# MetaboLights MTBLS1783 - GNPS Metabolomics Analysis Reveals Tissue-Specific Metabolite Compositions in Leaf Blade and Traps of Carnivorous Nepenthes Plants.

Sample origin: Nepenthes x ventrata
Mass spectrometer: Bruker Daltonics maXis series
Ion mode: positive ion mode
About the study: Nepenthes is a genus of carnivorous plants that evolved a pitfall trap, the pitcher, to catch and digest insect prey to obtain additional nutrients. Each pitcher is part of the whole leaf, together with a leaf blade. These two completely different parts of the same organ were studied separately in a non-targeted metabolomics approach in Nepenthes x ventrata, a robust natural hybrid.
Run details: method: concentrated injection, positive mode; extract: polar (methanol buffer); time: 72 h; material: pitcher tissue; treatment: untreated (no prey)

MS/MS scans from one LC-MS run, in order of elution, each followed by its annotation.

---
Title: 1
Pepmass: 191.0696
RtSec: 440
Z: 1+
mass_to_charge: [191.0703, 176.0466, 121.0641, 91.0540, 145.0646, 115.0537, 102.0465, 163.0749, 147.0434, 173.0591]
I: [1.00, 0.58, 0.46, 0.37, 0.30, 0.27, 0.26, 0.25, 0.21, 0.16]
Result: Composition C11H11O3+; not identified further.
Peaks: 91.0540 C7H7+ | 102.0465 C8H6+• | 115.0537 C9H7+ | 121.0641 C8H9O+ | 145.0646 C10H9O+ | 147.0434 C9H7O2+ | 163.0749 C10H11O2+ | 173.0591 C11H9O2+ | 176.0466 C10H8O3+• | 191.0703 C11H11O3+ precursor

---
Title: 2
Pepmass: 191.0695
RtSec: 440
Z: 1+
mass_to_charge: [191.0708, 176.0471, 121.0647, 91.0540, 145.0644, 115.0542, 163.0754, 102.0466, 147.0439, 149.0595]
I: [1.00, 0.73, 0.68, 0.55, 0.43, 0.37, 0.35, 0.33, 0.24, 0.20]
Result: Composition C11H11O3+; not identified further.
Peaks: 91.0540 C7H7+ | 102.0466 C8H6+• | 115.0542 C9H7+ | 121.0647 C8H9O+ | 145.0644 C10H9O+ | 147.0439 C9H7O2+ | 149.0595 C9H9O2+ | 163.0754 C10H11O2+ | 176.0471 C10H8O3+• | 191.0708 C11H11O3+ precursor

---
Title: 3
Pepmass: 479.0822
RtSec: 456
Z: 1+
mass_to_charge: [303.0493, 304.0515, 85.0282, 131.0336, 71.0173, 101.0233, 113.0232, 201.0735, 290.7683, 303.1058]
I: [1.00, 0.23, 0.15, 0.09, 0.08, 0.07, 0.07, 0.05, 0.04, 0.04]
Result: Formula C21H18O13, ion [M+H]+. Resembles Quercetin-3-O-glucuronide (O=C(O)C1OC(Oc2c(-c3ccc(O)c(O)c3)oc3cc(O)cc(O)c3c2=O)C(O)C(O)C1O) but not peak for peak; possibly an isomer.
Peaks: 85.0282 C4H5O2+ | 113.0232 C5H5O3+ | 131.0336 C5H7O4+ | 303.0493 C15H11O7+

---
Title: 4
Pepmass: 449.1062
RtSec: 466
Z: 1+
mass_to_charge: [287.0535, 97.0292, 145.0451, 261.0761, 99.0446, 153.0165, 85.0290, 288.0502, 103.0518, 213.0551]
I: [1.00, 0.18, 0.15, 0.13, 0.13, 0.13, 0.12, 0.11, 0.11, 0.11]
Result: Composition C21H21O11+; not identified further.
Peaks: 85.0290 C4H5O2+ | 97.0292 C5H5O2+ | 99.0446 C5H7O2+ | 213.0551 C13H9O3+ | 261.0761 C14H13O5+ | 287.0535 C15H11O6+

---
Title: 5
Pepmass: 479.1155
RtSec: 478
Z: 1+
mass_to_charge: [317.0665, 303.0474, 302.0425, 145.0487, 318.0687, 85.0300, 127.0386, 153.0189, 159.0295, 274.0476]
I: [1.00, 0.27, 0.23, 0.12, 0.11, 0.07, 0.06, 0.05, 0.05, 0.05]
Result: Composition C22H23O12+; not identified further.
Peaks: 127.0386 C6H7O3+ | 145.0487 C6H9O4+ | 153.0189 C7H5O4+ | 159.0295 C6H7O5+ | 302.0425 C15H10O7+• | 317.0665 C16H13O7+

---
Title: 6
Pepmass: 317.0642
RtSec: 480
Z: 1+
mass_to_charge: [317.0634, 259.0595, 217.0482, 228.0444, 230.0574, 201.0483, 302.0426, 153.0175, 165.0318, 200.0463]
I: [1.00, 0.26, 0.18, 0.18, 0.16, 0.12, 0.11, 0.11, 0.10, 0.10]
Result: Composition C16H13O7+; not identified further.
Peaks: 153.0175 C7H5O4+ | 200.0463 C12H8O3+• | 217.0482 C12H9O4+ | 230.0574 C13H10O4+• | 259.0595 C14H11O5+ | 302.0426 C15H10O7+• | 317.0634 C16H13O7+ precursor

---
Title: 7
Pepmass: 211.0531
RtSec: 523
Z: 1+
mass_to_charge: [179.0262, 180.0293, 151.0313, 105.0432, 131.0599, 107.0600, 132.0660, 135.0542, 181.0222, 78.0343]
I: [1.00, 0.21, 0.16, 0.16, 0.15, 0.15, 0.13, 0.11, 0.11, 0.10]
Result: C9H11N2O2S+; most likely C9H10N2O2S as [M+H]+. No structure assigned.
Peaks: 78.0343 C5H4N+ | 107.0600 C6H7N2+ | 131.0599 C8H7N2+ | 135.0542 C7H7N2O+ | 151.0313 C7H7N2S+ | 179.0262 C8H7N2OS+

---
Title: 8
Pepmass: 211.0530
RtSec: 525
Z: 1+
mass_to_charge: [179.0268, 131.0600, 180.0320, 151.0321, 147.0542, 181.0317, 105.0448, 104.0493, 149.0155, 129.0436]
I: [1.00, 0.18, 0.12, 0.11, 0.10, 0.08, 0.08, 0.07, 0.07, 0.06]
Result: C9H11N2O2S+; most likely C9H10N2O2S as [M+H]+. No structure assigned.
Peaks: 104.0493 C7H6N+ | 105.0448 C6H5N2+ | 129.0436 C8H5N2+ | 131.0600 C8H7N2+ | 147.0542 C8H7N2O+ | 151.0321 C7H7N2S+ | 179.0268 C8H7N2OS+

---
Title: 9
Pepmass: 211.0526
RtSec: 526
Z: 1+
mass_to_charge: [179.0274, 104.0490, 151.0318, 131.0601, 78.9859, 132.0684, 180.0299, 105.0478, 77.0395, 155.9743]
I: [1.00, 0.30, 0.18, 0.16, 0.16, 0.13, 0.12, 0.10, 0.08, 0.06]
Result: C9H11N2O2S+; most likely C9H10N2O2S as [M+H]+. No structure assigned.
Peaks: 77.0395 C6H5+ | 104.0490 C7H6N+ | 131.0601 C8H7N2+ | 132.0684 C8H8N2+• | 151.0318 C7H7N2S+ | 179.0274 C8H7N2OS+

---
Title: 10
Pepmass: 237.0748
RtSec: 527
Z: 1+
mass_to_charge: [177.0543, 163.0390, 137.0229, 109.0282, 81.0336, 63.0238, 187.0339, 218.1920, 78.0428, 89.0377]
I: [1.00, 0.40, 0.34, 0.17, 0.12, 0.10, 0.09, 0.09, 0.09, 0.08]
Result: C12H13O5+; most likely C12H12O5 as [M+H]+. No structure assigned.
Peaks: 63.0238 C5H3+ | 81.0336 C5H5O+ | 89.0377 C7H5+ | 109.0282 C6H5O2+ | 137.0229 C7H5O3+ | 163.0390 C9H7O3+ | 177.0543 C10H9O3+

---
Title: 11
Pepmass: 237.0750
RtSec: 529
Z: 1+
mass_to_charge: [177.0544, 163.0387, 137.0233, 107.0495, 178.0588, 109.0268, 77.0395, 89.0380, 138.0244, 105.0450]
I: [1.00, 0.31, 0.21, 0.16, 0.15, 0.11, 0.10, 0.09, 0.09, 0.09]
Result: C12H13O5+; most likely C12H12O5 as [M+H]+. No structure assigned.
Peaks: 77.0395 C6H5+ | 89.0380 C7H5+ | 107.0495 C7H7O+ | 137.0233 C7H5O3+ | 163.0387 C9H7O3+ | 177.0544 C10H9O3+

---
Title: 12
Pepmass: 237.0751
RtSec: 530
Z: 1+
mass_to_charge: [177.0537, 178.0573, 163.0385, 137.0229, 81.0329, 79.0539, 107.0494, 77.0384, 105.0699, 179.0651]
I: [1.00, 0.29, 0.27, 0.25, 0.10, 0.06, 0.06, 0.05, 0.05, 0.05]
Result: C12H13O5+; most likely C12H12O5 as [M+H]+. No structure assigned.
Peaks: 77.0384 C6H5+ | 79.0539 C6H7+ | 81.0329 C5H5O+ | 105.0699 C8H9+ | 107.0494 C7H7O+ | 137.0229 C7H5O3+ | 163.0385 C9H7O3+ | 177.0537 C10H9O3+

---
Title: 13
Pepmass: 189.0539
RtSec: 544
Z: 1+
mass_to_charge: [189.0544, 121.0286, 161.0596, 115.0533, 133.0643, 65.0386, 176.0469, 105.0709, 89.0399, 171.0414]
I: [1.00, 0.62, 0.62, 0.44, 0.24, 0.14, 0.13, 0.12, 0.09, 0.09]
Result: Composition C11H9O3+; not identified further.
Peaks: 65.0386 C5H5+ | 115.0533 C9H7+ | 121.0286 C7H5O2+ | 133.0643 C9H9O+ | 161.0596 C10H9O2+ | 176.0469 C10H8O3+• | 189.0544 C11H9O3+ precursor

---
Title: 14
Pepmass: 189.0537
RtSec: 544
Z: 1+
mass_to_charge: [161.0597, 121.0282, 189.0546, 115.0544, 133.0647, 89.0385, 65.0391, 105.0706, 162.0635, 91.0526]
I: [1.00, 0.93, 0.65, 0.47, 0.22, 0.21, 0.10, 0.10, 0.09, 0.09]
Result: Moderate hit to Plumbagin, CC1=CC(=O)c2c(O)cccc2C1=O; C11H8O3 as [M+H]+. The formula is firmer than the structure.
Peaks: 115.0544 C9H7+ | 121.0282 C7H5O2+ | 133.0647 C9H9O+ | 161.0597 C10H9O2+ | 189.0546 C11H9O3+ precursor

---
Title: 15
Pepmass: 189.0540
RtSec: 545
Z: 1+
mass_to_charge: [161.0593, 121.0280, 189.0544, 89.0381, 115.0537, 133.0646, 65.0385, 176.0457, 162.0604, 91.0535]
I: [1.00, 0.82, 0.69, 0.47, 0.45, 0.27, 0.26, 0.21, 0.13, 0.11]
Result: Composition C11H9O3+; not identified further.
Peaks: 65.0385 C5H5+ | 89.0381 C7H5+ | 91.0535 C7H7+ | 115.0537 C9H7+ | 121.0280 C7H5O2+ | 133.0646 C9H9O+ | 161.0593 C10H9O2+ | 176.0457 C10H8O3+• | 189.0544 C11H9O3+ precursor

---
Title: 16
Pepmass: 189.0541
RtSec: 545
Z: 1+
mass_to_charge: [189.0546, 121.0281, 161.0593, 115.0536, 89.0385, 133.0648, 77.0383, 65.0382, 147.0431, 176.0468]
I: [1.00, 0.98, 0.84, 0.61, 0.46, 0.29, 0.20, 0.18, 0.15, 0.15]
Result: Composition C11H9O3+; not identified further.
Peaks: 65.0382 C5H5+ | 77.0383 C6H5+ | 89.0385 C7H5+ | 115.0536 C9H7+ | 121.0281 C7H5O2+ | 133.0648 C9H9O+ | 147.0431 C9H7O2+ | 161.0593 C10H9O2+ | 176.0468 C10H8O3+• | 189.0546 C11H9O3+ precursor

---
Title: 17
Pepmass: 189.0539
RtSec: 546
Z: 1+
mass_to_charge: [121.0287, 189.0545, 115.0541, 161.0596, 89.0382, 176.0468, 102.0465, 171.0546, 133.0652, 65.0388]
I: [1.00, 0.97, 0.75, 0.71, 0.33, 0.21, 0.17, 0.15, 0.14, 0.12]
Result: Composition C11H9O3+; not identified further. Class: Naphthalenes.
Peaks: 65.0388 C5H5+ | 89.0382 C7H5+ | 102.0465 C8H6+• | 115.0541 C9H7+ | 121.0287 C7H5O2+ | 133.0652 C9H9O+ | 161.0596 C10H9O2+ | 176.0468 C10H8O3+• | 189.0545 C11H9O3+ precursor

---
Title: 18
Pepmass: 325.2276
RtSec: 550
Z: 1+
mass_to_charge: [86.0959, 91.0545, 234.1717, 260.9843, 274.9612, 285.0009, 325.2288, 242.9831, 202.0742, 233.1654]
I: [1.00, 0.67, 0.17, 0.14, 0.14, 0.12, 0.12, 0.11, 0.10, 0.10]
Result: Composition C21H29N2O+; not identified further.
Peaks: 86.0959 C5H12N+ | 91.0545 C7H7+ | 233.1654 C14H21N2O+ | 234.1717 C14H22N2O+• | 325.2288 C21H29N2O+ precursor

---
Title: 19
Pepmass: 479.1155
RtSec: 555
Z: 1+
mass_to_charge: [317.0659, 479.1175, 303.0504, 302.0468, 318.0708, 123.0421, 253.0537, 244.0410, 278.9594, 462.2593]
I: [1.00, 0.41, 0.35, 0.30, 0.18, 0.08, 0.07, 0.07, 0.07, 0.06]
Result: Composition C22H23O12+; not identified further.
Peaks: 253.0537 C8H13O9+ | 303.0504 C15H11O7+ | 317.0659 C16H13O7+ | 479.1175 C22H23O12+ precursor

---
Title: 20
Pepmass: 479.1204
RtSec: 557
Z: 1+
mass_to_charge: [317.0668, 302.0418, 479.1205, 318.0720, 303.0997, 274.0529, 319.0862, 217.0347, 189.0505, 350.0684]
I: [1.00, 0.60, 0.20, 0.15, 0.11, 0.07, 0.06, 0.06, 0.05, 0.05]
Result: Composition C22H23O12+; not identified further.
Peaks: 217.0347 C8H9O7+ | 302.0418 C15H10O7+• | 303.0997 C20H15O3+ | 317.0668 C16H13O7+ | 479.1205 C22H23O12+ precursor

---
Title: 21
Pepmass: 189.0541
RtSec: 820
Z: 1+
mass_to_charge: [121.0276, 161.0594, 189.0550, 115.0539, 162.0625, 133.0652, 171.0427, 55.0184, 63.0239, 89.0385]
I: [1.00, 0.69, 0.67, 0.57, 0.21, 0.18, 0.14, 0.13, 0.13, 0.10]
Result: Level 3: C11H8O3 | [M+H]+ | Plumbagin or isomer | CC1=CC(=O)c2c(O)cccc2C1=O.
Peaks: 115.0539 C9H7+ | 121.0276 C7H5O2+ | 133.0652 C9H9O+ | 161.0594 C10H9O2+ | 189.0550 C11H9O3+ precursor

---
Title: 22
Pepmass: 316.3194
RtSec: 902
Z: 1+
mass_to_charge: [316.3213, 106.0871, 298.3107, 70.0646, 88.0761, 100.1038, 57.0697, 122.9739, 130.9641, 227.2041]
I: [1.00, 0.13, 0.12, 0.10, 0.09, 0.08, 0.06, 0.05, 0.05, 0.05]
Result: C19H42NO2+; most likely C19H41NO2 as [M+H]+. No structure assigned.
Peaks: 57.0697 C4H9+ | 70.0646 C4H8N+ | 88.0761 C4H10NO+ | 106.0871 C4H12NO2+ | 298.3107 C19H40NO+ | 316.3213 C19H42NO2+ precursor
Chance of each structure: 2-[2-hydroxyethyl(pentadecyl)amino]ethanol, CCCCCCCCCCCCCCCN(CCO)CCO as [M+H]+, p=43% | FA 19:0, CCCCCCCCCCCCCCCCCCC(=O)O as [M+NH4]+, p=13% | Methyl stearate, CCCCCCCCCCCCCCCCCC(=O)OC as [M+NH4]+, p=11% | something else, p=33%

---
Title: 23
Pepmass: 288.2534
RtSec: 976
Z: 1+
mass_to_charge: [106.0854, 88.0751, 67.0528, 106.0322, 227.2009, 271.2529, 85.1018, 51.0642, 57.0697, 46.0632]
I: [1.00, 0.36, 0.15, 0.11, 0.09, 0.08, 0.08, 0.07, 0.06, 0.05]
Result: [M+H]+ of C16H33NO3: Lauryl diethanolamide, CCCCCCCCCCCC(=O)N(CCO)CCO, or an isomer much like it. Class: Fatty Acyls.
Peaks: 57.0697 C4H9+ | 85.1018 C6H13+ | 88.0751 C4H10NO+ | 106.0854 C4H12NO2+ | 227.2009 C14H27O2+
Chance of each structure for C16H33NO3 [M+H]+: Lauryl diethanolamide, CCCCCCCCCCCC(=O)N(CCO)CCO, p=15% | something else, p=85%

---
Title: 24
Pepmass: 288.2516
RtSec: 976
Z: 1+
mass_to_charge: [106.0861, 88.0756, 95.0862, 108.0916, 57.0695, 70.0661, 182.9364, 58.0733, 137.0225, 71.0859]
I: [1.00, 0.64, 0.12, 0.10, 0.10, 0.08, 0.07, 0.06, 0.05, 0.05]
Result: C16H33NO3, seen as [M+H]+. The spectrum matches Lauryl diethanolamide, CCCCCCCCCCCC(=O)N(CCO)CCO (MSI level 2). The spectrum does not place double bonds or branches.
Peaks: 57.0695 C4H9+ | 71.0859 C5H11+ | 88.0756 C4H10NO+ | 95.0862 C7H11+ | 106.0861 C4H12NO2+

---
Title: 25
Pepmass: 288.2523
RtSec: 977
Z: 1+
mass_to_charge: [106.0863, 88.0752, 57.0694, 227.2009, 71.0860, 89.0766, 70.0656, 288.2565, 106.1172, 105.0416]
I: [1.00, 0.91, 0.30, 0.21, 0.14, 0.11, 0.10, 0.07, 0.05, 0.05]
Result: [M+H]+, C16H33NO3, CCCCCCCCCCCC(=O)N(CCO)CCO, Lauryl diethanolamide [level 2] The spectrum does not place double bonds or branches.
Peaks: 57.0694 C4H9+ | 70.0656 C4H8N+ | 71.0860 C5H11+ | 88.0752 C4H10NO+ | 106.0863 C4H12NO2+ | 227.2009 C14H27O2+

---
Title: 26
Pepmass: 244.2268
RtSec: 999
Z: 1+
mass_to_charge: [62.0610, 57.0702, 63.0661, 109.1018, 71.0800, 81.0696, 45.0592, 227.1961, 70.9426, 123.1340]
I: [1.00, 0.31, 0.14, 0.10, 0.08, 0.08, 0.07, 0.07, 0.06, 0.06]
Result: Lipid: NAE 12:0 (C14H29NO2, [M+H]+).
Peaks: 57.0702 C4H9+ | 81.0696 C6H9+ | 109.1018 C8H13+

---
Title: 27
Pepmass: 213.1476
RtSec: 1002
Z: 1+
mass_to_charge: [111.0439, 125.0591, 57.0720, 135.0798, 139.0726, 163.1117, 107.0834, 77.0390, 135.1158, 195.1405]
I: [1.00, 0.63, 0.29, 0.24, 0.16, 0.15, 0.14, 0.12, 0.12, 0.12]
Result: Composition C12H21O3+; not identified further.
Peaks: 77.0390 C6H5+ | 111.0439 C6H7O2+ | 125.0591 C7H9O2+ | 135.0798 C9H11O+ | 135.1158 C10H15+ | 163.1117 C11H15O+
Chance of each structure for C12H20O3 [M+H]+: Dihydrojasmonic Acid, CCCCCC1C(=O)CCC1CC(=O)O, p=11% | 6-methoxy-6-methyl-2-pentylpyran-3-one, CCCCCC1OC(C)(OC)C=CC1=O, p=8% | something else, p=81%

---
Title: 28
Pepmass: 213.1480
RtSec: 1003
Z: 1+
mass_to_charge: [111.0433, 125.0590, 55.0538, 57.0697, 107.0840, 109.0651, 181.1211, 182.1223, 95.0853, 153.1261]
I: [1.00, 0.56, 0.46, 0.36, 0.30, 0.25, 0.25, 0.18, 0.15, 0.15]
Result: Composition C12H21O3+; not identified further.
Peaks: 55.0538 C4H7+ | 57.0697 C4H9+ | 95.0853 C7H11+ | 109.0651 C7H9O+ | 111.0433 C6H7O2+ | 125.0590 C7H9O2+ | 181.1211 C11H17O2+

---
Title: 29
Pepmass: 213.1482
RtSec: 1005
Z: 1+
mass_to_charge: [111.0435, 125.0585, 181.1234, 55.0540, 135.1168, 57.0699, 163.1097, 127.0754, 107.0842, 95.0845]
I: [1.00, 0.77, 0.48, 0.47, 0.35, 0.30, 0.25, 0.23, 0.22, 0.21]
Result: C12H21O3+; most likely C12H20O3 as [M+H]+. No structure assigned.
Peaks: 55.0540 C4H7+ | 57.0699 C4H9+ | 95.0845 C7H11+ | 111.0435 C6H7O2+ | 127.0754 C7H11O2+ | 135.1168 C10H15+

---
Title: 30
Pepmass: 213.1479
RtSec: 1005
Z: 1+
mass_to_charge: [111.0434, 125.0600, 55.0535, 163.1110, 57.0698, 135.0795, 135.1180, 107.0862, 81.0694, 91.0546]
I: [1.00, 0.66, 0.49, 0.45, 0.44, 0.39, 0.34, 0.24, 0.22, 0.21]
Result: Composition C12H21O3+; not identified further.
Peaks: 55.0535 C4H7+ | 57.0698 C4H9+ | 81.0694 C6H9+ | 91.0546 C7H7+ | 107.0862 C8H11+ | 111.0434 C6H7O2+ | 125.0600 C7H9O2+ | 135.0795 C9H11O+ | 163.1110 C11H15O+

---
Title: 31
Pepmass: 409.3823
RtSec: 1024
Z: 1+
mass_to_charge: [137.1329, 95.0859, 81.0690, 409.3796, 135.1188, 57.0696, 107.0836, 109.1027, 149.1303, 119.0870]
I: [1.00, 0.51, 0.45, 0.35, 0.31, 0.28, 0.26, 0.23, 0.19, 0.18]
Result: Composition C30H49+; not identified further.
Peaks: 57.0696 C4H9+ | 81.0690 C6H9+ | 95.0859 C7H11+ | 137.1329 C10H17+ | 409.3796 C30H49+ precursor

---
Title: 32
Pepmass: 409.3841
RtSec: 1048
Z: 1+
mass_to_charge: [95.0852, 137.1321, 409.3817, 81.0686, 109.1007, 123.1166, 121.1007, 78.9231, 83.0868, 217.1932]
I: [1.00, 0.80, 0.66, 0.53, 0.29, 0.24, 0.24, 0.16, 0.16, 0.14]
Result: Composition C30H49+; not identified further.
Peaks: 95.0852 C7H11+ | 109.1007 C8H13+ | 121.1007 C9H13+ | 123.1166 C9H15+ | 137.1321 C10H17+ | 409.3817 C30H49+ precursor

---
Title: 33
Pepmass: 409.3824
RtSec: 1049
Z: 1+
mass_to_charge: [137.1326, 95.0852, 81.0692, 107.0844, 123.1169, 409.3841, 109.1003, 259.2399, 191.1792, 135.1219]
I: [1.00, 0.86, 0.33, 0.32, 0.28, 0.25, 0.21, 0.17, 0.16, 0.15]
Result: Composition C30H49+; not identified further.
Peaks: 81.0692 C6H9+ | 95.0852 C7H11+ | 107.0844 C8H11+ | 109.1003 C8H13+ | 123.1169 C9H15+ | 137.1326 C10H17+ | 191.1792 C14H23+ | 409.3841 C30H49+ precursor

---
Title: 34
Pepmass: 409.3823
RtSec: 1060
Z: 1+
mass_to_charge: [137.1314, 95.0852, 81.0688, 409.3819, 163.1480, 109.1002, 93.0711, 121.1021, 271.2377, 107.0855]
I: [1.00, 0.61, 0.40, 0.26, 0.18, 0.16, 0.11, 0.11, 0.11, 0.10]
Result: Composition C30H49+; not identified further.
Peaks: 81.0688 C6H9+ | 95.0852 C7H11+ | 107.0855 C8H11+ | 109.1002 C8H13+ | 137.1314 C10H17+ | 163.1480 C12H19+ | 409.3819 C30H49+ precursor
Chance of each structure for C30H48 [M+H]+: C=C(C)C1CCC2(C)CCC3(C)C(CCC4C5(C)CCC(=C(C)C)C5CCC43C)C12, p=14% | something else, p=86%

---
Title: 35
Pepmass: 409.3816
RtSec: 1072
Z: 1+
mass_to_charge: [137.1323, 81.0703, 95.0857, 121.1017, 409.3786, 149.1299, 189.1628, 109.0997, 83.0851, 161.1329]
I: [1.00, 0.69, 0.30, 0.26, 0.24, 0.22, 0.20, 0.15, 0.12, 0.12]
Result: Composition C30H49+; not identified further.
Peaks: 81.0703 C6H9+ | 83.0851 C6H11+ | 95.0857 C7H11+ | 121.1017 C9H13+ | 137.1323 C10H17+ | 161.1329 C12H17+ | 189.1628 C14H21+ | 409.3786 C30H49+ precursor

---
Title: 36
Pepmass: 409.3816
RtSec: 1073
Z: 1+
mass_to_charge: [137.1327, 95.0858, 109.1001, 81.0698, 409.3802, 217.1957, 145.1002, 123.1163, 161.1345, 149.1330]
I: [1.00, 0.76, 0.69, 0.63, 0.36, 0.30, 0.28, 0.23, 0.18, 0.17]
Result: Composition C30H49+; not identified further.
Peaks: 81.0698 C6H9+ | 95.0858 C7H11+ | 109.1001 C8H13+ | 123.1163 C9H15+ | 137.1327 C10H17+ | 145.1002 C11H13+ | 149.1330 C11H17+ | 217.1957 C16H25+ | 409.3802 C30H49+ precursor

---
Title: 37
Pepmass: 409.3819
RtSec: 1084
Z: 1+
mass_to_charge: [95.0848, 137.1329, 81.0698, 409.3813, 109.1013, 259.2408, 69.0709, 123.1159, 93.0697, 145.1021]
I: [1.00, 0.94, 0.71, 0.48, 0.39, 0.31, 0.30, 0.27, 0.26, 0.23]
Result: Composition C30H49+; not identified further.
Peaks: 81.0698 C6H9+ | 93.0697 C7H9+ | 95.0848 C7H11+ | 109.1013 C8H13+ | 123.1159 C9H15+ | 137.1329 C10H17+ | 259.2408 C19H31+ | 409.3813 C30H49+ precursor

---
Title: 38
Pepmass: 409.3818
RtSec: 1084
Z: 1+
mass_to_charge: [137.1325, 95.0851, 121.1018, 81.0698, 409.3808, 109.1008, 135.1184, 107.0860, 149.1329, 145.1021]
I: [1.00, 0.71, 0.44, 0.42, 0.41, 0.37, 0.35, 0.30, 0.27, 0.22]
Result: Composition C30H49+; not identified further.
Peaks: 81.0698 C6H9+ | 95.0851 C7H11+ | 107.0860 C8H11+ | 109.1008 C8H13+ | 121.1018 C9H13+ | 137.1325 C10H17+ | 149.1329 C11H17+ | 409.3808 C30H49+ precursor
